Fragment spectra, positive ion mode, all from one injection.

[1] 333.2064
143.1068,100 C8H15O2+
144.1102,79
333.2057,49 C20H29O4+ precursor
315.1957,40 C20H27O3+ (H2O lost)
107.0856,38 C8H11+
125.0962,35 C8H13O+
126.0995,25
255.1747,22 C18H23O+ (C2H6O3 lost)
145.1012,22 C11H13+
123.0806,21 C8H11O+
95.0857,18 C7H11+
157.1013,18 C12H13+
171.1170,18 C13H15+
81.0701,17 C6H9+
Annotation: Composition C20H29O4+; not identified further. (p = 0.99). RT 8.8 min.

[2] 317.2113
257.1902,100 C18H25O+ (C2H4O2 lost)
317.2114,73 C20H29O3+ precursor
215.1434,54 C15H19O+
201.1276,52 C14H17O+
221.1328,39 C17H17+ (C3H12O3 lost)
299.2010,34 C20H27O2+ (H2O lost)
281.1902,33 C20H25O+ (2 H2O lost)
199.1118,26 C14H15O+
239.1434,25 C17H19O+ (C3H10O2 lost)
229.1589,21 C16H21O+ (C4H8O2 lost)
89.0598,15
263.1797,14 C20H23+ (3 H2O lost)
197.1326,14 C15H17+
95.0856,10 C7H11+
Annotation: Composition C20H29O3+; not identified further. (p = 1.00). RT 8.8 min.

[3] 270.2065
235.1694,100 C15H23O2+ (H2O + NH3 lost)
217.1589,96 C15H21O+ (2 H2O + NH3 lost)
175.1482,34 C13H19+ (C2H9NO3 lost)
253.1799,30 C15H25O3+ (NH3 lost)
133.1012,22 C10H13+
121.0648,21 C8H9O+
121.1012,18 C9H13+
199.1482,18 C15H19+ (H9NO3 lost)
159.1169,14 C12H15+
119.0856,14 C9H11+
95.0856,12 C7H11+
179.1067,11
173.1326,10 C13H17+ (C2H11NO3 lost)
107.0855,9 C8H11+
Annotation: C15H28NO3+; most likely C15H24O3 as [M+NH4]+. No structure assigned. (p = 1.00). RT 8.8 min.

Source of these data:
Source given for the study: environmental samples
Acquired on: Q Exactive
Study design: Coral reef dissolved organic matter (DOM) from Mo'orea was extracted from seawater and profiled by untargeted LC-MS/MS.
Setting: coral reef, Mo'orea
Method: Q Exactive LC-MS/MS, PPL extract
Material: seawater DOM (PPL extract)
Project: Experimental and Environmental Metabolomics of Coral Reef DOM from Moorea, Polynesia (2019)
